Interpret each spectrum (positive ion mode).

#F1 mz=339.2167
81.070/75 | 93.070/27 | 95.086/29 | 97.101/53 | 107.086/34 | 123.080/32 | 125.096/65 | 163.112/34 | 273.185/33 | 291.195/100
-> Ion formula C19H31O5+; adduct and structure open. Elutes at 4.7 min.
Assigned peaks: 81.070 C6H9+; 93.070 C7H9+; 95.086 C7H11+; 97.101 C7H13+; 107.086 C8H11+; 123.080 C8H11O+; 125.096 C8H13O+; 163.112 C11H15O+; 273.185 C18H25O2+; 291.195 C18H27O3+

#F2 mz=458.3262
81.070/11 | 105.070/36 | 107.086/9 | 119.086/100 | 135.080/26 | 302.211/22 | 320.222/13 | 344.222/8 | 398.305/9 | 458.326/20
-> Ion formula C28H44NO4+; adduct and structure open. Elutes at 4.9 min.
Assigned peaks: 81.070 C6H9+; 105.070 C8H9+; 107.086 C8H11+; 119.086 C9H11+; 135.080 C9H11O+; 302.211 C19H28NO2+; 320.222 C19H30NO3+; 344.222 C21H30NO3+; 398.305 C26H40NO2+; 458.326 C28H44NO4+ precursor

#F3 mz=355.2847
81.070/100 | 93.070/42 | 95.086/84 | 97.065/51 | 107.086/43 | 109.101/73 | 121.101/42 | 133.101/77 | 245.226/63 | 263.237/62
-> C21H39O4+; most likely C21H38O4 as [M+H]+. No structure assigned. Likely class: Fatty Acyls. Elutes at 5.0 min.
Assigned peaks: 81.070 C6H9+; 93.070 C7H9+; 95.086 C7H11+; 97.065 C6H9O+; 107.086 C8H11+; 109.101 C8H13+; 245.226 C18H29+; 263.237 C18H31O+

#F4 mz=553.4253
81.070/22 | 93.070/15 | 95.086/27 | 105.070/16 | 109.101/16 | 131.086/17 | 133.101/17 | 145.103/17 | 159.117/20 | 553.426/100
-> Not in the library, but it fragments like Panaxatriol (CC1(C)CCCC(C)(C2CCC3(C)C2C(O)CC2C4(C)CCC(O)C(C)(C)C4C(O)CC23C)O1) offset by +76.0313 = +C6H4. Ion C36H57O4+, neutral C36H56O4. The link is tentative. Elutes at 5.1 min.
Assigned peaks: 81.070 C6H9+; 93.070 C7H9+; 95.086 C7H11+; 105.070 C8H9+; 109.101 C8H13+; 131.086 C10H11+; 159.117 C12H15+; 553.426 C36H57O4+ precursor

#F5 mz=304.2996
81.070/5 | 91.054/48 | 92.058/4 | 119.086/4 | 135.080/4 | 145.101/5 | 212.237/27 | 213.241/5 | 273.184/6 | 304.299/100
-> Ion formula C21H38N+; adduct and structure open. Elutes at 5.2 min.
Assigned peaks: 81.070 C6H9+; 91.054 C7H7+; 119.086 C9H11+; 145.101 C11H13+; 212.237 C14H30N+; 304.299 C21H38N+ precursor

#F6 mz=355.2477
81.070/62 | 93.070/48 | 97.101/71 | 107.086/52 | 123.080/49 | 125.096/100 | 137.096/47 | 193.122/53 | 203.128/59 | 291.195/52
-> C20H35O5+; most likely C20H34O5 as [M+H]+. No structure assigned. Elutes at 5.3 min.
Assigned peaks: 81.070 C6H9+; 93.070 C7H9+; 97.101 C7H13+; 107.086 C8H11+; 123.080 C8H11O+; 125.096 C8H13O+; 137.096 C9H13O+; 193.122 C12H17O2+; 203.128 C10H19O4+; 291.195 C18H27O3+

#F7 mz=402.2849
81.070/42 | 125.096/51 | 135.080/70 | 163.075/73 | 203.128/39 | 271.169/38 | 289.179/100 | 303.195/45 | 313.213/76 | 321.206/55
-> C21H40NO6+; most likely C21H36O6 as [M+NH4]+. No structure assigned. Elutes at 5.3 min.
Assigned peaks: 81.070 C6H9+; 125.096 C8H13O+; 135.080 C9H11O+; 163.075 C10H11O2+; 203.128 C10H19O4+; 271.169 C18H23O2+; 289.179 C18H25O3+; 303.195 C19H27O3+; 321.206 C19H29O4+

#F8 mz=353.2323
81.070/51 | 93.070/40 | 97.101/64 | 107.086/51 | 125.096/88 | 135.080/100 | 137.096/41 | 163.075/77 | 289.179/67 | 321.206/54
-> Ion formula C20H33O5+; adduct and structure open. Elutes at 5.3 min.
Assigned peaks: 81.070 C6H9+; 93.070 C7H9+; 97.101 C7H13+; 107.086 C8H11+; 125.096 C8H13O+; 135.080 C9H11O+; 137.096 C9H13O+; 163.075 C10H11O2+; 289.179 C18H25O3+; 321.206 C19H29O4+

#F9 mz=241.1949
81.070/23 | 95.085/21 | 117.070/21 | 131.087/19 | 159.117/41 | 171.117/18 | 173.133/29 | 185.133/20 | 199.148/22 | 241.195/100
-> Ion formula C18H25+; adduct and structure open. Elutes at 5.4 min.
Assigned peaks: 81.070 C6H9+; 95.085 C7H11+; 117.070 C9H9+; 159.117 C12H15+; 171.117 C13H15+; 173.133 C13H17+; 185.133 C14H17+; 199.148 C15H19+; 241.195 C18H25+ precursor

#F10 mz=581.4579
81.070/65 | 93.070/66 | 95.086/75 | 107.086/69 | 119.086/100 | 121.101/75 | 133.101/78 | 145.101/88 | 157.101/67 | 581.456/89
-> Ion formula C38H61O4+; adduct and structure open. Elutes at 5.4 min.
Assigned peaks: 81.070 C6H9+; 93.070 C7H9+; 95.086 C7H11+; 107.086 C8H11+; 119.086 C9H11+; 145.101 C11H13+; 157.101 C12H13+; 581.456 C38H61O4+ precursor

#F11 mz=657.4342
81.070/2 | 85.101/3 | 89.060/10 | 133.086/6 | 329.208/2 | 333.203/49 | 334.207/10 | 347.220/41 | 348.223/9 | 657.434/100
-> C37H62NaO8+; most likely C37H62O8 as [M+Na]+. No structure assigned. Elutes at 5.5 min.
Assigned peaks: 81.070 C6H9+; 85.101 C6H13+; 329.208 C19H30NaO3+; 333.203 C18H30NaO4+; 347.220 C19H32NaO4+; 657.434 C37H62NaO8+ precursor

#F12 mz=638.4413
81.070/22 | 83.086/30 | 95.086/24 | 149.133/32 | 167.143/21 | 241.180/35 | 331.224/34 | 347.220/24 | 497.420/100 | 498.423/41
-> Ion formula C32H65NO9P+; adduct and structure open. Likely class: Glycerophospholipids. Elutes at 5.6 min.
Assigned peaks: 81.070 C6H9+; 83.086 C6H11+; 95.086 C7H11+; 149.133 C11H17+; 167.143 C11H19O+; 241.180 C14H25O3+; 497.420 C30H57O5+

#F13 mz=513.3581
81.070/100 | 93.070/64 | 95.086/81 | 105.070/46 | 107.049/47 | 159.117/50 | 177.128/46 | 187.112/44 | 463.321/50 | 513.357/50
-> Ion formula C32H49O5+; adduct and structure open. Elutes at 5.7 min.
Candidates for C32H48O5 [M+H]+, with the chance of each: CC=C1CC2CC(=O)OC(C=CC=CCCCC(C)=O)C(C)C=CC(C)CC3CCCC(CC(C1)O2)O3: 0.05; C=C1CC(O)C=CCC(C(C=CC2CC(C)=CCO2)OC)OC(C)C=CCC2C=CCC(CC(C)C1)O2: 0.03; C=C1C(=CC=C2CCCC3(C)C2CCC3C(C)C=CC(O)C2(C(=O)OCCCC)CC2)CC(O)CC1O: 0.03; something else: 0.89
Assigned peaks: 81.070 C6H9+; 93.070 C7H9+; 95.086 C7H11+; 105.070 C8H9+; 107.049 C7H7O+; 159.117 C12H15+; 177.128 C12H17O+; 187.112 C13H15O+; 463.321 C31H43O3+; 513.357 C32H49O5+ precursor

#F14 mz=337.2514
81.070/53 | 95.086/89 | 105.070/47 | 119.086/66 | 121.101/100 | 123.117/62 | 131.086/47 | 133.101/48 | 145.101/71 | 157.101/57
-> Best ion formula, uncertain: C24H33O+. Elutes at 5.8 min.
Assigned peaks: 81.070 C6H9+; 95.086 C7H11+; 105.070 C8H9+; 119.086 C9H11+; 123.117 C9H15+; 131.086 C10H11+; 145.101 C11H13+; 157.101 C12H13+

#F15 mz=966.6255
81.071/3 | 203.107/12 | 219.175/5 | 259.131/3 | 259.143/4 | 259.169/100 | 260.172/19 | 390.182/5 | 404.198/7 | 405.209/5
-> Unassigned. Elutes at 5.9 min.

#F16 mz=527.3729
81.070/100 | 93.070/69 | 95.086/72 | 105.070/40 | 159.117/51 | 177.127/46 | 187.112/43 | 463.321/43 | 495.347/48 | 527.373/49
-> Ion formula C33H51O5+; adduct and structure open. Elutes at 5.9 min.
Assigned peaks: 81.070 C6H9+; 93.070 C7H9+; 95.086 C7H11+; 105.070 C8H9+; 159.117 C12H15+; 177.127 C12H17O+; 187.112 C13H15O+; 463.321 C31H43O3+; 495.347 C32H47O4+; 527.373 C33H51O5+ precursor

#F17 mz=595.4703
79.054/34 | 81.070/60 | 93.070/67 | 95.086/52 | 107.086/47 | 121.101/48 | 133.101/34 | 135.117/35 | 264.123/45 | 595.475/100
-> Ion formula C39H63O4+; adduct and structure open. Elutes at 6.2 min.
Assigned peaks: 79.054 C6H7+; 81.070 C6H9+; 93.070 C7H9+; 95.086 C7H11+; 107.086 C8H11+; 135.117 C10H15+; 595.475 C39H63O4+ precursor

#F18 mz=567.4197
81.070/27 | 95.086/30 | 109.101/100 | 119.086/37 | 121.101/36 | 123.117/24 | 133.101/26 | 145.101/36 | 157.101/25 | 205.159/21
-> Ion formula C40H55O2+; adduct and structure open. Elutes at 6.6 min.
Assigned peaks: 81.070 C6H9+; 95.086 C7H11+; 109.101 C8H13+; 119.086 C9H11+; 123.117 C9H15+; 145.101 C11H13+; 157.101 C12H13+; 205.159 C14H21O+

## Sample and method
Organism or sample type: Zea mays with Bacillus subtilis
Instrument: Q-Exactive
Study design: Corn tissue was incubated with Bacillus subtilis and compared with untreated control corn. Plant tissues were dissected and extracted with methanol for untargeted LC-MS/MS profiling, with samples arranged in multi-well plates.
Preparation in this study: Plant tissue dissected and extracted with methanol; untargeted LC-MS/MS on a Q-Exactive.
Material: corn plant tissue
Treatment: Bacillus subtilis inoculation
Extract: methanol
Title: Corn-Bacillus Interaction V
